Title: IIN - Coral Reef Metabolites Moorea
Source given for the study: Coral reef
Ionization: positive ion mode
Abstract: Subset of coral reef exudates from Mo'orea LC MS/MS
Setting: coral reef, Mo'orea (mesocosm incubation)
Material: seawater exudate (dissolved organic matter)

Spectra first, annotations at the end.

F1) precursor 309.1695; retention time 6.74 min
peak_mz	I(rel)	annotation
81.070	148	C6H9+
93.070	156
95.086	200	C7H11+
97.065	162	C6H9O+
105.070	297	C8H9+
107.086	182	C8H11+
109.065	172
119.086	238	C9H11+
131.086	178	C10H11+
133.101	185	C10H13+
135.080	184
143.086	163	C11H11+
145.101	280	C11H13+
157.101	241	C12H13+
159.117	189	C12H15+
161.096	222	C11H13O+
169.101	173
171.117	160	C13H15+
173.096	154	C12H13O+
185.133	198	C14H17+
189.091	205	C12H13O2+
189.127	148	C13H17O+
191.107	155	C12H15O2+
199.149	178
203.106	186	C13H15O2+
209.133	282
211.148	158
213.091	340	C14H13O2+ (C3H12O3 lost)
215.143	239
227.143	368	C16H19O+ (CH6O4 lost)
231.138	245	C15H19O2+ (C2H6O3 lost)
245.154	399	C16H21O2+ (CH2O2 + H2O lost)
255.138	852	C17H19O2+ (3 H2O lost)
273.149	999	C17H21O3+ (2 H2O lost)
291.159	651	C17H23O4+ (H2O lost)
309.168	410	precursor
F2) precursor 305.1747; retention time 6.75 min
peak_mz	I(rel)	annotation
99.044	130	C5H7O2+
105.070	141	C8H9+
115.075	415	C6H11O2+
131.086	295	C10H11+
143.086	275	C11H11+
145.101	266	C11H13+
157.101	423	C12H13+
159.081	150	C11H11O+
159.117	116	C12H15+
167.085	120	C13H11+
169.101	216	C13H13+
171.081	138	C12H11O+
171.117	206	C13H15+
173.096	115	C12H13O+
181.101	196
183.117	374	C14H15+
185.097	197	C13H13O+
185.133	576	C14H17+
195.117	999	C15H15+
199.112	150	C14H15O+
199.148	316	C15H19+
201.128	113	C14H17O+
209.133	637	C16H17+ (C2H8O4 lost)
211.112	183	C15H15O+ (C3H10O3 lost)
213.128	876	C15H17O+ (C3H8O3 lost)
219.117	198	C17H15+ (CH10O4 lost)
227.143	999	C16H19O+ (C2H6O3 lost)
229.123	119	C15H17O2+ (C3H8O2 lost)
237.128	419	C17H17O+ (CH8O3 lost)
243.138	223	C16H19O2+ (C2H6O2 lost)
245.154	318	C16H21O2+ (C2H4O2 lost)
255.138	336	C17H19O2+ (CH6O2 lost)
259.170	136	C17H23O2+ (CH2O2 lost)
269.154	542	C18H21O2+ (2 H2O lost)
287.164	256	C18H23O3+ (H2O lost)
305.174	707	precursor
F3) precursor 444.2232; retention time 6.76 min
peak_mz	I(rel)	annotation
81.070	374	C6H9+
83.049	272	C5H7O+
95.086	285	C7H11+
105.070	263	C8H9+
109.065	330	C7H9O+
117.055	999	C5H9O3+
119.086	273	C9H11+
133.101	344	C10H13+
137.060	280	C8H9O2+
159.081	269	C11H11O+
163.076	272	C10H11O2+
177.091	340	C11H13O2+
215.108	301	C14H15O2+
229.122	376	C15H17O2+
257.118	284
271.133	416
285.149	368	C18H21O3+
289.144	311
299.128	331	C18H19O4+
303.123	295
303.159	363	C18H23O4+
313.144	364	C19H21O4+
317.139	420	C18H21O5+
331.154	756	C19H23O5+
335.149	346	C18H23O6+
345.173	338
349.128	334	C18H21O7+ (C3H13NO2 lost)
349.165	598	C19H25O6+ (C2H9NO3 lost)
353.161	262	C18H25O7+ (C3H9NO2 lost)
359.149	541	C20H23O6+ (CH11NO3 lost)
363.181	563	C20H27O6+ (CH7NO3 lost)
377.161	737	C20H25O7+ (CH9NO2 lost)
381.196	363
391.175	657	C21H27O7+ (2 H2O + NH3 lost)
395.173	460
409.189	894
F4) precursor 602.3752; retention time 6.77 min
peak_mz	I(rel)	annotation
81.070	78	C6H9+
87.044	97	C4H7O2+
89.060	381	C4H9O2+
99.044	999	C5H7O2+
99.081	124	C6H11O+
117.055	134	C5H9O3+
133.086	300	C6H13O3+
143.107	88	C8H15O2+
177.113	59	C8H17O4+
187.133	62	C10H19O3+
585.348	47	C27H53O13+ (NH3 lost)
F5) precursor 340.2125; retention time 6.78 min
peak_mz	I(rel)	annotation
112.112	873
115.075	352	C6H11O2+
131.086	276	C10H11+
143.086	230	C11H11+
145.101	280	C11H13+
157.101	349	C12H13+
159.117	166	C12H15+
169.101	200	C13H13+
171.118	220	C13H15+
183.117	316	C14H15+
185.096	188	C13H13O+
185.133	470	C14H17+
195.117	797	C15H15+
199.112	222
199.148	291	C15H19+
209.133	514	C16H17+
213.128	797	C15H17O+
227.143	999	C16H19O+
229.123	170	C15H17O2+
231.138	252	C15H19O2+
237.128	393	C17H17O+
243.138	235	C16H19O2+ (C2H11NO3 lost)
245.153	341	C16H21O2+ (C2H9NO3 lost)
255.138	303	C17H19O2+ (CH11NO3 lost)
259.133	235	C16H19O3+ (C2H11NO2 lost)
259.169	228	C17H23O2+ (CH7NO3 lost)
269.154	509	C18H21O2+ (H9NO3 lost)
273.149	216	C17H21O3+ (CH9NO2 lost)
277.144	308	C16H21O4+ (C2H9NO lost)
280.227	207
287.128	187
287.164	342	C18H23O3+ (2 H2O + NH3 lost)
305.139	476
305.175	935	C18H25O4+ (H2O + NH3 lost)
323.149	392
323.186	325	C18H27O5+ (NH3 lost)
F6) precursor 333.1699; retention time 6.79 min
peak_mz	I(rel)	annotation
105.070	151	C8H9+
119.086	137	C9H11+
131.086	333	C10H11+
143.086	247	C11H11+
145.101	329	C11H13+
155.086	162	C12H11+
157.101	260	C12H13+
159.081	181	C11H11O+
159.117	184	C12H15+
169.101	380	C13H13+
171.117	289	C13H15+
173.096	240	C12H13O+
173.132	143	C13H17+
180.103	154
181.102	132	C14H13+
183.117	247	C14H15+
185.097	131	C13H13O+
185.133	391	C14H17+
187.112	172	C13H15O+
187.148	361	C14H19+
195.117	264	C15H15+
199.112	166	C14H15O+
199.148	153	C15H19+
201.164	211	C15H21+
209.133	228	C16H17+
211.148	518	C16H19+
213.128	301	C15H17O+
227.143	375	C16H19O+
229.159	999	C16H21O+
237.128	218	C17H17O+ (C2H8O4 lost)
255.138	393	C17H19O2+ (C2H6O3 lost)
273.148	302	C17H21O3+ (C2H4O2 lost)
287.164	164	C18H23O3+ (CH2O2 lost)
289.180	302	C18H25O3+ (CO2 lost)
315.159	155	C19H23O4+ (H2O lost)
333.170	460	precursor
F7) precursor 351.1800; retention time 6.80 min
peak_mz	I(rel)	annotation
105.070	479	C8H9+
107.086	363	C8H11+
119.086	483	C9H11+
121.101	444	C9H13+
131.086	698	C10H11+
133.101	438	C10H13+
139.112	356	C9H15O+
143.086	590	C11H11+
145.101	677	C11H13+
149.096	433	C10H13O+
157.102	681	C12H13+
159.117	523	C12H15+
161.096	398	C11H13O+
169.101	530	C13H13+
171.117	701	C13H15+
173.097	475	C12H13O+
183.117	416	C14H15+
185.133	663	C14H17+
187.148	487	C14H19+
199.112	411	C14H15O+
209.133	437	C16H17+
211.149	438	C16H19+
213.127	763	C15H17O+
227.143	652	C16H19O+
229.159	634	C16H21O+
231.138	375	C15H19O2+
245.154	446	C16H21O2+
255.138	645	C17H19O2+ (C2H8O4 lost)
269.154	360	C18H21O2+ (CH6O4 lost)
273.149	655	C17H21O3+ (C2H6O3 lost)
287.164	619	C18H23O3+ (CH2O2 + H2O lost)
315.159	397	C19H23O4+ (2 H2O lost)
315.196	386
333.170	754	C19H25O5+ (H2O lost)
333.207	422
351.180	999	precursor
F8) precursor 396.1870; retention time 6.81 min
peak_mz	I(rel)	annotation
85.029	119	C4H5O2+
99.044	999	C5H7O2+
117.055	859	C5H9O3+
129.018	257	C5H5O4+
143.034	129	C6H7O4+
185.081	160	C9H13O4+
301.143	49
315.159	66
319.154	71
329.138	42
333.169	59
343.139	234	C16H23O8+ (2 H2O + NH3 lost)
347.149	47
361.165	117
379.175	98
F9) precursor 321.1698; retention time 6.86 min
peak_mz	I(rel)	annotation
81.070	204	C6H9+
95.086	179	C7H11+
105.070	190	C8H9+
107.086	240	C8H11+
119.086	218	C9H11+
121.101	173	C9H13+
123.080	590	C8H11O+
133.101	219	C10H13+
135.081	176	C9H11O+
137.096	402	C9H13O+
143.086	224	C11H11+
145.101	211	C11H13+
157.101	273	C12H13+
159.092	204
159.117	280	C12H15+
161.096	230	C11H13O+
171.117	191	C13H15+
173.096	185	C12H13O+
173.132	278	C13H17+
175.112	182	C12H15O+
183.117	249	C14H15+
187.148	173	C14H19+
197.132	346	C15H17+
201.091	192	C13H13O2+
201.127	460	C14H17O+
215.108	186
215.143	349	C15H19O+
225.128	287	C16H17O+ (C2H8O4 lost)
229.122	208	C15H17O2+ (C3H8O3 lost)
243.138	682	C16H19O2+ (C2H6O3 lost)
257.154	397	C17H21O2+ (CH2O2 + H2O lost)
261.149	430	C16H21O3+ (C2H4O2 lost)
275.164	282	C17H23O3+ (CH2O2 lost)
285.149	592	C18H21O3+ (2 H2O lost)
303.159	712	C18H23O4+ (H2O lost)
321.169	999	precursor
F10) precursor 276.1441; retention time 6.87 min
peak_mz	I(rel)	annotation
87.044	237	C4H7O2+
155.070	999	C8H11O3+
173.081	195	C8H13O4+
241.107	97	C12H17O5+ (H2O + NH3 lost)
259.118	460	C12H19O6+ (NH3 lost)
276.143	111	precursor
F11) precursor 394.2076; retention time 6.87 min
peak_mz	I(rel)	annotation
83.049	999	C5H7O+
87.044	983	C4H7O2+
101.060	938	C5H9O2+
105.055	242	C4H9O3+
119.070	49	C5H11O3+
129.018	138	C5H5O4+
155.070	618	C8H11O3+
169.086	458	C9H13O3+
173.081	381	C8H13O4+
185.081	74	C9H13O4+
187.097	364	C9H15O4+
191.091	149	C8H15O5+
205.107	196	C9H17O5+
255.122	62
259.117	48	C12H19O6+
273.133	210	C13H21O6+
291.144	117	C13H23O7+
F12) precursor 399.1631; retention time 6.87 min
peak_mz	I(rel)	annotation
127.037	33	C4H8NaO3+
195.063	94	C8H12NaO4+
209.079	193	C9H14NaO4+
213.074	246	C8H14NaO5+
227.089	129	C9H16NaO5+
295.115	318	C13H20NaO6+
299.110	116	C12H20NaO7+
313.125	166	C13H22NaO7+ (C4H6O2 lost)
399.163	999	precursor
F13) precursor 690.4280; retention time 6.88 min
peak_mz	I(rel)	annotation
81.070	83	C6H9+
87.044	156	C4H7O2+
89.060	866	C4H9O2+
99.044	999	C5H7O2+
99.081	188	C6H11O+
117.055	43	C5H9O3+
131.070	48	C6H11O3+
133.086	688	C6H13O3+
143.107	70	C8H15O2+
177.113	161	C8H17O4+
187.133	50	C10H19O3+
215.128	148	C11H19O4+
391.235	66
F14) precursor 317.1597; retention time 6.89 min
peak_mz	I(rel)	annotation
87.044	41	C4H7O2+
101.023	81	C4H5O3+
105.070	44	C8H9+
107.086	49	C8H11+
119.034	56	C4H7O4+
119.086	48	C9H11+
129.018	999	C5H5O4+
133.101	51	C10H13+
139.003	309
143.034	529	C6H7O4+
157.013	330	C6H5O5+
157.101	43	C12H13+
171.029	385	C7H7O5+
183.066	271	C9H11O4+
183.116	57	C14H15+
185.081	557	C9H13O4+
211.113	47
215.092	43	C10H15O5+
217.106	91
271.170	64
299.148	99	C15H23O6+ (H2O lost)
F15) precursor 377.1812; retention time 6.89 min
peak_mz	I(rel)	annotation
83.049	999	C5H7O+
87.044	924	C4H7O2+
95.049	58	C6H7O+
99.044	87	C5H7O2+
101.060	484	C5H9O2+
105.055	198	C4H9O3+
107.086	87	C8H11+
109.065	52	C7H9O+
119.086	53	C9H11+
121.101	53	C9H13+
129.018	266	C5H5O4+
133.101	53	C10H13+
155.071	328	C8H11O3+
157.101	52	C12H13+
169.086	231	C9H13O3+
171.117	61	C13H15+
173.081	244	C8H13O4+
183.117	60	C14H15+
185.081	121	C9H13O4+
187.097	81	C9H15O4+
191.092	111	C8H15O5+
197.133	64	C15H17+
225.128	65	C16H17O+
229.124	52	C15H17O2+
253.122	59
281.154	55
285.148	57
299.164	83
313.143	55
313.179	78
317.175	57
327.159	56
331.155	66
341.176	61
359.146	94
359.189	122
F16) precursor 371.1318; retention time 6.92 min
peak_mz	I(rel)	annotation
101.060	106	C5H9O2+
183.063	25	C7H12NaO4+
215.017	21	C6H8NaO7+
225.074	31	C9H14NaO5+
271.079	424	C10H16NaO7+
311.110	29	C13H20NaO7+ (C2H4O2 lost)
315.068	38	C11H16NaO9+ (C4H8 lost)
371.132	999	precursor
F17) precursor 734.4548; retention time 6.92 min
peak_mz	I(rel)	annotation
81.070	58	C6H9+
87.044	120	C4H7O2+
89.060	604	C4H9O2+
99.044	999	C5H7O2+
99.081	127	C6H11O+
117.055	79	C5H9O3+
133.086	390	C6H13O3+
143.107	54	C8H15O2+
177.113	108	C8H17O4+
F18) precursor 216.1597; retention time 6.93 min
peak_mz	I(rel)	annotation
86.097	813	C5H12N+
128.107	740	C7H14NO+ (C4H8O2 lost)
170.118	999	C9H16NO2+ (C2H6O lost)
174.149	114	C9H20NO2+ (C2H2O lost)

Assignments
F1 (309.1695): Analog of 5,8-Dihydroxy-3,5,8-trimethyl-4a,5,6,7,7a,8,9,9a-octahydroazuleno[6,5-b]furan-2(4H)-one (CC1=C2CC3C(CCC3(C)O)C(C)(O)CC2OC1=O); mass difference +42.0106, +C2H2O. So [M+H]+ of C17H24O5. The link is tentative.
F2 (305.1747): Ion formula C18H25O4+; adduct and structure open. Possibly an in-source product of F5.
F3 (444.2232): C21H34NO9+; most likely C21H30O9 as [M+NH4]+. No structure assigned.
F4 (602.3752): C27H56NO13+; most likely C27H52O13 as [M+NH4]+. No structure assigned.
F5 (340.2125): Ion formula C18H30NO5+; adduct and structure open.
F6 (333.1699): Ion formula C19H25O5+; adduct and structure open. Possibly an in-source product of F7.
F7 (351.1800): Ion formula C19H27O6+; adduct and structure open.
F8 (396.1870): C16H30NO10+; most likely C16H26O10 as [M+NH4]+. No structure assigned.
F9 (321.1698): C18H25O5+; most likely C18H24O5 as [M+H]+. No structure assigned.
F10 (276.1441): Ion formula C12H22NO6+; adduct and structure open.
F11 (394.2076): C17H32NO9+; most likely C17H28O9 as [M+NH4]+. No structure assigned.
Structure candidates for C17H28O9 [M+NH4]+, most likely first: 9% CCC(O)CC(=O)OC(C)CC(=O)OC(C)CC(=O)OC(C)CC(=O)O (in silico); 3% COC(=O)CC(C)OC(=O)CC(C)OC(=O)CC(C)OC(=O)CC(C)O (in silico); 88% not listed
F12 (399.1631): C17H28NaO9+; most likely C17H28O9 as [M+Na]+. No structure assigned.
Structure candidates for C17H28O9 [M+Na]+, most likely first: 20% COC(=O)CC(C)OC(=O)CC(C)OC(=O)CC(C)OC(=O)CC(C)O (in silico); 80% not listed
F13 (690.4280): C31H64NO15+; most likely C31H60O15 as [M+NH4]+. No structure assigned.
Structure candidates for C31H60O15 [M+NH4]+, most likely first: 19% C#CCOCCOCCOCCOCCOCCOCCOCCOCCOCCOCCOCCOCCOCCOCCO; 6% C=CC(=O)OCCOCCOCCOCCOCCOCCOCCOCCOCCOCCOCCOCCOCCOCC; 75% not listed
F14 (317.1597): Ion formula C15H25O7+; adduct and structure open.
F15 (377.1812): C17H29O9+; most likely C17H28O9 as [M+H]+. No structure assigned.
F16 (371.1318): C15H24NaO9+; most likely C15H24O9 as [M+Na]+. No structure assigned.
F17 (734.4548): C33H68NO16+; most likely C33H64O16 as [M+NH4]+. No structure assigned.
F18 (216.1597): Ethyl 3-(N-butylacetamido)propionate, CCCCN(CCC(=O)OCC)C(C)=O; C11H21NO3, [M+H]+. No standard was run.
Structure candidates for C11H21NO3 [M+H]+, most likely first: 96% Ethyl 3-(N-butylacetamido)propionate, CCCCN(CCC(=O)OCC)C(C)=O; 4% not listed
